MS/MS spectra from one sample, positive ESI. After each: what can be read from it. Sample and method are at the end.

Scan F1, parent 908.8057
95.085 6 C7H11+
109.101 5 C8H13+
121.101 4
135.117 4 C10H15+
184.073 14 C9H12O4+•
247.242 4
265.252 13 C18H33O+
597.485 4
603.534 82 C39H71O4+
604.538 48
623.497 6
625.516 100 C41H69O4+
626.520 56
651.532 4
Best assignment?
The ion is C59H106NO5+. Another ion of the same compound would help confirm this. RT 4279 s.

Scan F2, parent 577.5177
95.085 57 C7H11+
97.101 27 C7H13+
107.085 8 C8H11+
109.101 41 C8H13+
111.117 12 C8H15+
121.101 24 C9H13+
123.117 20 C9H15+
135.117 25 C10H15+
137.132 10 C10H17+
149.132 12 C11H17+
239.237 13 C16H31O+
247.242 10 C18H31+
265.253 19 C18H33O+
577.519 100 C37H69O4+ (precursor)
Identity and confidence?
The ion is C37H69O4+. Likely class: Glycerolipids. RT 4282 s.

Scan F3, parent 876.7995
95.085 14 C7H11+
97.101 6 C7H13+
109.101 11 C8H13+
121.101 7 C9H13+
123.117 7 C9H15+
135.117 7 C10H15+
239.237 6 C16H31O+
265.252 14 C18H33O+
313.274 7 C19H37O3+
575.504 27 C37H67O4+
577.518 100 C37H69O4+
579.534 17 C37H71O4+
603.534 59 C39H71O4+
605.550 13 C39H73O4+
Identity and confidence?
triacylglycerol; TG 52:2; C55H102O6; [M+NH4]+. Only the total of carbons and double bonds is known. RT 4285 s.

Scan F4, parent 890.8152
95.085 14 C7H11+
97.101 7 C7H13+
109.101 9 C8H13+
121.101 6 C9H13+
123.117 6 C9H15+
135.117 7 C10H15+
149.132 4 C11H17+
247.242 4 C18H31+
265.252 15 C18H33O+
563.501 5 C36H67O4+
577.519 24 C37H69O4+
591.535 100 C38H71O4+
603.534 37 C39H71O4+
617.550 21 C40H73O4+
Identity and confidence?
Level 3: TG 53:2 | C56H104O6 | [M+NH4]+. RT 4286 s.

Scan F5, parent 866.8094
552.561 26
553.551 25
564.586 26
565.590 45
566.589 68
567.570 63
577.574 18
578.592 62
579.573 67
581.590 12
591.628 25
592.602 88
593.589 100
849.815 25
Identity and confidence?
Unassigned. RT 4290 s.

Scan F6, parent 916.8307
95.085 13 C7H11+
97.101 7 C7H13+
109.101 9 C8H13+
121.101 9 C9H13+
135.117 9 C10H15+
149.132 6 C11H17+
247.242 5 C18H31+
265.252 18 C18H33O+
279.268 7 C19H35O+
589.519 10 C38H69O4+
603.534 50 C39H71O4+
617.550 100 C40H73O4+
618.554 8
631.566 7 C41H75O4+
What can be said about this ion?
[M+NH4]+ of TG 55:3, C58H106O6 (rule-based lipid annotation). RT 4291 s.

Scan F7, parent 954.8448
95.085 39 C7H11+
97.101 15 C7H13+
109.101 25 C8H13+
121.101 27 C9H13+
135.117 23 C10H15+
265.253 23 C18H33O+
577.519 40 C37H69O4+
603.535 30 C39H71O4+
605.551 25 C39H73O4+
627.535 29 C41H71O4+
631.566 31 C41H75O4+
653.548 17 C43H73O4+
655.566 100 C43H75O4+
681.582 28 C45H77O4+
What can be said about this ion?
Lipid: TG 58:5 (C61H108O6, [M+NH4]+). RT 4291 s.

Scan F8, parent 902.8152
271.200 3
289.213 7
313.287 2
551.564 8
575.569 5
577.579 20
579.594 58
601.591 73 C41H77O2+
603.605 100 C41H79O2+
605.589 32 C40H77O3+
629.620 63
631.699 5
867.803 16 C57H105NO4+•
885.811 69 C57H107NO5+•
Which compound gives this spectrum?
The ion is C57H108NO6+. Likely class: Glycerolipids. RT 4296 s.

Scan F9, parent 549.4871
95.085 49 C7H11+
97.101 24 C7H13+
109.101 34 C8H13+
111.117 12 C8H15+
121.101 25 C9H13+
123.117 20 C9H15+
135.117 27 C10H15+
137.132 13 C10H17+
149.132 10 C11H17+
219.211 8 C16H27+
237.221 13 C16H29O+
239.237 9 C16H31O+
265.253 7 C18H33O+
549.487 100 C35H65O4+ (precursor)
What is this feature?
The ion is C35H65O4+. Likely class: Glycerolipids. RT 4305 s.

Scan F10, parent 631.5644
93.070 28 C7H9+
95.085 100 C7H11+
97.101 51 C7H13+
107.085 26 C8H11+
109.101 64 C8H13+
111.080 6 C7H11O+
111.117 20 C8H15+
121.101 56 C9H13+
123.117 23 C9H15+
135.117 50 C10H15+
137.133 9 C10H17+
149.133 24 C11H17+
163.148 8 C12H19+
247.242 6 C18H31+
Identity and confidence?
Ion formula probably C41H75O4+. RT 4315 s.

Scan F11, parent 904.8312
95.085 15 C7H11+
97.101 7 C7H13+
109.101 11 C8H13+
121.101 8 C9H13+
123.117 7 C9H15+
135.117 8 C10H15+
265.253 15 C18H33O+
341.305 6 C21H41O3+
577.519 16 C37H69O4+
579.534 9 C37H71O4+
603.535 64 C39H71O4+
605.551 100 C39H73O4+
607.566 11 C39H75O4+
631.566 21 C41H75O4+
Identity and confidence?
Level 3: TG 54:2 | C57H106O6 | [M+NH4]+. RT 4327 s.

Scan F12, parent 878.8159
95.085 20 C7H11+
97.101 9 C7H13+
109.101 16 C8H13+
123.117 10 C9H15+
135.117 7 C10H15+
239.237 11 C16H31O+
265.253 13 C18H33O+
267.268 7 C18H35O+
313.274 8 C19H37O3+
341.305 8 C21H41O3+
551.504 8 C35H67O4+
577.519 99 C37H69O4+
579.534 100 C37H71O4+
605.550 94 C39H73O4+
What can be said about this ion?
triacylglycerol; TG 52:1; C55H104O6; [M+NH4]+. RT 4328 s.

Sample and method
Organism: Homo sapiens
Instrument: LTQ Orbitrap Velos
Study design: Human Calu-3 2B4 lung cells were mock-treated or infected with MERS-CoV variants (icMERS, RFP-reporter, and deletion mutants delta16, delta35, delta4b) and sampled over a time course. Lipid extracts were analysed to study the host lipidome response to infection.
Method: lipidomics, positive mode
Time: 7 hours
Material: Calu-3 2B4 cells
Treatment: MERS-CoV delta4b mutant infection
Study: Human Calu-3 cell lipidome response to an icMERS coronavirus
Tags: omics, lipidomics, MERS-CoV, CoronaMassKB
